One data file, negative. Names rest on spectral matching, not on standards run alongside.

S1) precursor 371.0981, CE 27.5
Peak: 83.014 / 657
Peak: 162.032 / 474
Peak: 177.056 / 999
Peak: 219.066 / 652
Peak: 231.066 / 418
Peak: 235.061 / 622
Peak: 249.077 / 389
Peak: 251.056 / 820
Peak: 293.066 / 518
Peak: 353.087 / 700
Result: The ion is C16H19O10-. Confidence 0.99.
Assigned peaks: 83.014: C4H3O2-; 162.032: C9H6O3-•; 177.056: C10H9O3-; 249.077: C13H13O5-

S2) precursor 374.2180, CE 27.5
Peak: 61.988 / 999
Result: The ion is C18H32NO7-. Confidence 0.91.

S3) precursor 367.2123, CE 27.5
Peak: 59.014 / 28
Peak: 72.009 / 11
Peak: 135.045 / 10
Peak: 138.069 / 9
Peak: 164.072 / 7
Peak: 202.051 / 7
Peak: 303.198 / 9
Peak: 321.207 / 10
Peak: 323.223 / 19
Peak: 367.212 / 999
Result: The ion is C20H31O6-. Confidence 0.93.
Assigned peaks: 59.014: C2H3O2-; 135.045: C8H7O2-; 138.069: C8H10O2-•; 303.198: C19H27O3- loss of CH2O2 + H2O; 367.212: precursor

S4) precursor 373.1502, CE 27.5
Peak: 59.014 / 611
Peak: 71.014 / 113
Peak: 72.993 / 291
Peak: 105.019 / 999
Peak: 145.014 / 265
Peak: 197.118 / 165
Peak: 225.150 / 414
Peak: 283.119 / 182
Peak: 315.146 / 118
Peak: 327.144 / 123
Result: The ion is C17H25O9-. Confidence 0.98.
Assigned peaks: 59.014: C2H3O2-; 71.014: C3H3O2-; 72.993: C2HO3-; 105.019: C3H5O4-; 145.014: C5H5O5-; 197.118: C11H17O3-; 225.150: C13H21O3-; 283.119: C14H19O6- loss of C3H6O3; 315.146: C15H23O7- loss of C2H2O2

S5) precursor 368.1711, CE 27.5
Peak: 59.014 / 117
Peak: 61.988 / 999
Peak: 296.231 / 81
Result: The ion is C18H26NO7-. Confidence 0.97.
Assigned peaks: 59.014: C2H3O2-

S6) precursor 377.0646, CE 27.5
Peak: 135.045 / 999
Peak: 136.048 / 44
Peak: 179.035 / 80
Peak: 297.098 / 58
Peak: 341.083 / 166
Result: Likely formula C15H18O9 ([M+Cl]-, ion C15H18ClO9-). Confidence 0.96.
Assigned peaks: 135.045: C8H7O2-; 179.035: C9H7O4-

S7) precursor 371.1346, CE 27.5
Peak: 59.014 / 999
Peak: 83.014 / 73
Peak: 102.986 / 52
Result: The ion is C17H23O9-. Confidence 0.99.
Assigned peaks: 59.014: C2H3O2-; 83.014: C4H3O2-

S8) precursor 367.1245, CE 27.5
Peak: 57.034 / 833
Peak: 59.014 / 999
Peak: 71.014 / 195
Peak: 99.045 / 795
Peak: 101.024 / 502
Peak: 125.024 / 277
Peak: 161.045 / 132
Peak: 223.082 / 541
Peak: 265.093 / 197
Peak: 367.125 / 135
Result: Likely formula C14H24O11 ([M-H]-, ion C14H23O11-). Class: Saccharolipids. Confidence 0.99.
Assigned peaks: 57.034: C3H5O-; 59.014: C2H3O2-; 71.014: C3H3O2-; 99.045: C5H7O2-; 101.024: C4H5O3-; 125.024: C6H5O3-; 161.045: C6H9O5-; 367.125: precursor
Ranked candidates for C14H24O11 [M-H]-: CC(O)(CC(=O)O)CC(=O)OCC1OC(OCCO)C(O)C(O)C1O (in silico) 12%; none of these 88%

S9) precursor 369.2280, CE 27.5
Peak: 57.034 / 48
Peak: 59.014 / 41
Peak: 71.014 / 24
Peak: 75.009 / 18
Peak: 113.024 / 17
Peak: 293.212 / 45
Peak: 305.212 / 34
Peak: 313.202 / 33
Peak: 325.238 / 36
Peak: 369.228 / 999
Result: The ion is C20H33O6-. Confidence 0.97.
Assigned peaks: 57.034: C3H5O-; 59.014: C2H3O2-; 71.014: C3H3O2-; 75.009: C2H3O3-; 113.024: C5H5O3-; 305.212: C19H29O3- loss of CH2O2 + H2O; 369.228: precursor

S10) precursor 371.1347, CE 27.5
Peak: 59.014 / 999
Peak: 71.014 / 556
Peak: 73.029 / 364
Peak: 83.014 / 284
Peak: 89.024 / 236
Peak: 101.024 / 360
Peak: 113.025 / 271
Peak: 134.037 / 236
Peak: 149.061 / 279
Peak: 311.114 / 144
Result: The ion is C17H23O9-. Confidence 1.00.
Assigned peaks: 59.014: C2H3O2-; 71.014: C3H3O2-; 73.029: C3H5O2-; 83.014: C4H3O2-; 89.024: C3H5O3-; 101.024: C4H5O3-; 113.025: C5H5O3-; 134.037: C8H6O2-•; 149.061: C9H9O2-

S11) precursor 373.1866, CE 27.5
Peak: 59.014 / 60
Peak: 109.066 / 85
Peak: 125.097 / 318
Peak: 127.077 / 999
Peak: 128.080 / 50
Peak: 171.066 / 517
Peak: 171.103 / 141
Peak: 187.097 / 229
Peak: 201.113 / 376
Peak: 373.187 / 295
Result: The ion is C18H29O8-. Confidence 1.00.
Assigned peaks: 59.014: C2H3O2-; 109.066: C7H9O-; 125.097: C8H13O-; 127.077: C7H11O2-; 171.066: C8H11O4-; 171.103: C9H15O3-; 187.097: C9H15O4-; 201.113: C10H17O4-; 373.187: precursor

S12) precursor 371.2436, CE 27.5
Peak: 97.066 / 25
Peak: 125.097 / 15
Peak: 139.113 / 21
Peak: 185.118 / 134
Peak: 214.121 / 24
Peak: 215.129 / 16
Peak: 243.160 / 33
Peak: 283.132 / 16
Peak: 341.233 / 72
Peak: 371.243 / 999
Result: The ion is C20H35O6-. Confidence 0.99.
Assigned peaks: 97.066: C6H9O-; 125.097: C8H13O-; 139.113: C9H15O-; 185.118: C10H17O3-; 215.129: C11H19O4-; 371.243: precursor

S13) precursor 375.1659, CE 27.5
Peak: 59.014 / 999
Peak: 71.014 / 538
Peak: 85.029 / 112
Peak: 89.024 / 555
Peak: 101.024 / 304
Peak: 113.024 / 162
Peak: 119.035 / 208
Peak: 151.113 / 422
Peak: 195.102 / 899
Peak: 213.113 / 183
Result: Likely formula C17H28O9 ([M-H]-, ion C17H27O9-). Confidence 0.97.
Assigned peaks: 59.014: C2H3O2-; 71.014: C3H3O2-; 85.029: C4H5O2-; 89.024: C3H5O3-; 101.024: C4H5O3-; 113.024: C5H5O3-; 119.035: C4H7O4-; 151.113: C10H15O-; 195.102: C11H15O3-; 213.113: C11H17O4-

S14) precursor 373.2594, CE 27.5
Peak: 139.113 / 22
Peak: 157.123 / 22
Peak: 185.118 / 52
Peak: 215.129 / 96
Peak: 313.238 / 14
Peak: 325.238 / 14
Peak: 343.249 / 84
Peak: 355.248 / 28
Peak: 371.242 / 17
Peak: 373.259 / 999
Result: The ion is C20H37O6-. Confidence 1.00.
Assigned peaks: 139.113: C9H15O-; 157.123: C9H17O2-; 185.118: C10H17O3-; 215.129: C11H19O4-; 373.259: precursor

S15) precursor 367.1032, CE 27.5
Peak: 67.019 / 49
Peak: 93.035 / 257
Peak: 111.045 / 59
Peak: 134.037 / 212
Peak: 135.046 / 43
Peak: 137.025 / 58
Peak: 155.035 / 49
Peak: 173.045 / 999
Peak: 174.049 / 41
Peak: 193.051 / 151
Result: Level 2: 4-Feruloylquinic acid | C17H20O9 | [M-H]- | COc1cc(C=CC(=O)OC2C(O)CC(O)(C(=O)O)CC2O)ccc1O Stereochemistry is not determined. (Organic oxygen compounds > Organooxygen compounds).
Assigned peaks: 67.019: C4H3O-; 93.035: C6H5O-; 111.045: C6H7O2-; 134.037: C8H6O2-•; 137.025: C7H5O3-; 155.035: C7H7O4-; 173.045: C7H9O5-; 193.051: C10H9O4-

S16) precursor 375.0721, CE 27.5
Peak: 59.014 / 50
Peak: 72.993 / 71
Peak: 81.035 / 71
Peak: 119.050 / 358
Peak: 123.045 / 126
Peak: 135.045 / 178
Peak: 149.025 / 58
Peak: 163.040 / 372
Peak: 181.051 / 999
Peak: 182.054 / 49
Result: Likely formula C18H16O9 ([M-H]-, ion C18H15O9-). Confidence 0.99.
Assigned peaks: 59.014: C2H3O2-; 72.993: C2HO3-; 81.035: C5H5O-; 119.050: C8H7O-; 123.045: C7H7O2-; 135.045: C8H7O2-; 149.025: C8H5O3-; 163.040: C9H7O3-; 181.051: C9H9O4-

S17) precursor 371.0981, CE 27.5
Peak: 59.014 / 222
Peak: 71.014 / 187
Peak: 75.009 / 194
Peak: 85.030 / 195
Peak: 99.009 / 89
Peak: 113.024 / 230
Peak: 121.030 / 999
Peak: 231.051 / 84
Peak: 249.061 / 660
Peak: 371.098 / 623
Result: 6-(3-benzoyloxy-2-hydroxypropoxy)-3,4,5-trihydroxyoxane-2-carboxylic acid, C16H20O10, [M-H]-, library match (level 2). SMILES O=C(OCC(O)COC1OC(C(=O)O)C(O)C(O)C1O)c1ccccc1 No standard was run, so an isomer is possible. (Organic oxygen compounds / Organooxygen compounds).
Assigned peaks: 59.014: C2H3O2-; 71.014: C3H3O2-; 75.009: C2H3O3-; 85.030: C4H5O2-; 99.009: C4H3O3-; 113.024: C5H5O3-; 121.030: C7H5O2-; 231.051: C9H11O7-; 371.098: precursor

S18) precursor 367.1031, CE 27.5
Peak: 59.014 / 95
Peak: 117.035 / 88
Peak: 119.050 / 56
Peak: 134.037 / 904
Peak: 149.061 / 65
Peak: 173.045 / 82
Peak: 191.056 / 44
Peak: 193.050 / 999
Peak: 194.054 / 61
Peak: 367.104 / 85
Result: Neutral formula C17H20O9 ([M-H]-); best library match 3-O-Feruloylquinic acid, SMILES COc1cc(C=CC(=O)OC2CC(O)(C(=O)O)CC(O)C2O)ccc1O. Compound class: Organooxygen compounds.
Assigned peaks: 117.035: C8H5O-; 134.037: C8H6O2-•; 149.061: C9H9O2-; 173.045: C7H9O5-; 191.056: C7H11O6- quinate; 193.050: C10H9O4-; 367.104: precursor

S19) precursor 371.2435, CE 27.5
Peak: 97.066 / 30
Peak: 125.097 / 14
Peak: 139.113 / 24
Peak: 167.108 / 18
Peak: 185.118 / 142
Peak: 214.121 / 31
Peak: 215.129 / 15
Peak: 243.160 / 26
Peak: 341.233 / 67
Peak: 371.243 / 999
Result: The ion is C20H35O6-. Confidence 0.99.
Assigned peaks: 97.066: C6H9O-; 125.097: C8H13O-; 139.113: C9H15O-; 167.108: C10H15O2-; 185.118: C10H17O3-; 215.129: C11H19O4-; 243.160: C13H23O4-; 371.243: precursor

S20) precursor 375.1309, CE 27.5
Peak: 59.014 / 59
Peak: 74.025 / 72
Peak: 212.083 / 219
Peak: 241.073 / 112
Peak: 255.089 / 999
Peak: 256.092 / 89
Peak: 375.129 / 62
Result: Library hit: Riboflavin; C17H20N4O6; [M-H]-; Cc1cc2nc3c(=O)[nH]c(=O)nc-3n(CC(O)C(O)C(O)CO)c2cc1C. Class: Organoheterocyclic compounds > Pteridines and derivatives.
Assigned peaks: 59.014: C2H3O2-; 212.083: C12H10N3O-; 241.073: C11H13O6-; 255.089: C12H15O6-; 375.129: precursor

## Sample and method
Source given for the study: Canna indica
Acquired on: Q Exactive
Dataset: Reference metabolome of Canna indica, several tissues, redundant spectra removed
